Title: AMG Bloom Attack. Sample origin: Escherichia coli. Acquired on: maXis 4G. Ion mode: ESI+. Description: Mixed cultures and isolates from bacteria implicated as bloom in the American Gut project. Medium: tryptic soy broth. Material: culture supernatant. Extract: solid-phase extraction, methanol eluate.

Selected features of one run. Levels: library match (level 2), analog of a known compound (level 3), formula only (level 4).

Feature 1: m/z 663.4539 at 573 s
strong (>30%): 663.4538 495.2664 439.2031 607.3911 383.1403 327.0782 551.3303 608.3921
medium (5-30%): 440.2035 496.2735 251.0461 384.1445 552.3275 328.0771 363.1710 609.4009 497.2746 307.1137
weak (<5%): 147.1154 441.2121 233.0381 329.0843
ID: Neutral formula C42H63O4P ([M+H]+); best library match Tris(2,4-di-tert-butylphenyl)phosphate, SMILES c1c(C(C)(C)C)ccc(OP(=O)(Oc2ccc(C(C)(C)C)cc2C(C)(C)C)Oc2ccc(C(C)(C)C)cc2C(C)(C)C)c1C(C)(C)C.
Peak assignments: m/z 383.1403 C22H24O4P+ | m/z 439.2031 C26H32O4P+ | m/z 441.2121 C26H34O4P+ | m/z 495.2664 C30H40O4P+ | m/z 551.3303 C34H48O4P+ | m/z 607.3911 C38H56O4P+ (C4H8 lost) | m/z 609.4009 C38H58O4P+ (C4H6 lost) | m/z 663.4538 C42H64O4P+ precursor

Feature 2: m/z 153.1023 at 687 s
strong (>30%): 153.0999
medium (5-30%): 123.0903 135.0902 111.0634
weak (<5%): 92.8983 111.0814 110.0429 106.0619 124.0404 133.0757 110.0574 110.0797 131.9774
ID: Ion C8H13N2O+, likely [M+H]+ of C8H12N2O; structure open.
Peak assignments: m/z 111.0814 C7H11O+ (CH2N2 lost) | m/z 123.0903 C7H11N2+ (CH2O lost) | m/z 135.0902 C8H11N2+ (H2O lost) | m/z 153.0999 C8H13N2O+ precursor
Possible structures for C8H12N2O [M+H]+ (probability): 5-(3-methyloxetan-3-yl)-2H-pyrrol-3-amine, CC1(C2=NCC(N)=C2)COC1 17% | CCc1cnc(CCO)cn1 (in silico) 3% | not listed 80%

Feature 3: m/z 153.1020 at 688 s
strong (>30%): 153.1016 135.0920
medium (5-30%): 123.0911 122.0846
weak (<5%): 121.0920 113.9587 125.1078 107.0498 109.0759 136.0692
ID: Ion C8H13N2O+, likely [M+H]+ of C8H12N2O; structure open.
Peak assignments: m/z 107.0498 C7H7O+ (CH6N2 lost) | m/z 109.0759 C6H9N2+ (C2H4O lost) | m/z 123.0911 C7H11N2+ (CH2O lost) | m/z 125.1078 C7H13N2+ (CO lost) | m/z 135.0920 C8H11N2+ (H2O lost) | m/z 153.1016 C8H13N2O+ precursor
Possible structures for C8H12N2O [M+H]+ (probability): 2-(3,6-dimethylpyrazin-2-yl)ethanol, Cc1cnc(C)c(CCO)n1 30% | 2-(5,6-dimethylpyrazin-2-yl)ethanol, Cc1ncc(CCO)nc1C 7% | Cc1cnc(CCO)c(C)n1 (in silico) 6% | not listed 57%

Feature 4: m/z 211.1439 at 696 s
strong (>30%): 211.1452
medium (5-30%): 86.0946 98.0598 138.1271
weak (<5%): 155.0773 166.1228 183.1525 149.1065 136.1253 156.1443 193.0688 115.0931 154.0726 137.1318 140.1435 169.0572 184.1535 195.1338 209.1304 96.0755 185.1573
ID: Composition C11H19N2O2+; not identified further.
Peak assignments: m/z 86.0946 C5H12N+ | m/z 98.0598 C5H8NO+ | m/z 137.1318 C10H17+ (CH2N2O2 lost) | m/z 138.1271 C9H16N+ (C2H3NO2 lost) | m/z 140.1435 C9H18N+ (C2HNO2 lost) | m/z 149.1065 C9H13N2+ (C2H6O2 lost) | m/z 166.1228 C10H16NO+ (CH3NO lost) | m/z 211.1452 C11H19N2O2+ precursor
Possible structures for C11H18N2O2 [M+H]+ (probability): Cyclo(proline-leucine), CC(C)CC1NC(=O)C2CCCN2C1=O 11% | CCCCC1NC(=O)C2CCCN2C1=O 6% | not listed 83%

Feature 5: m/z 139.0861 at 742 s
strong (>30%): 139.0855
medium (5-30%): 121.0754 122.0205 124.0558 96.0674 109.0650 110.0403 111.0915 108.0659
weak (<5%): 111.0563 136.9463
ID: Ion C7H11N2O+, likely [M+H]+ of C7H10N2O; structure open.
Peak assignments: m/z 111.0563 C5H7N2O+ (C2H4 lost) | m/z 111.0915 C6H11N2+ (CO lost) | m/z 121.0754 C7H9N2+ (H2O lost) | m/z 139.0855 C7H11N2O+ precursor
Possible structures for C7H10N2O [M+H]+ (probability): 1,2,3,3a,4,5-hexahydroindazol-6-one, O=C1C=C2NNCC2CC1 11% | 3,4,5,6-tetrahydro-2H-cyclopenta[c]pyrazole-3a-carbaldehyde, O=CC12CCCC1=NNC2 5% | not listed 84%
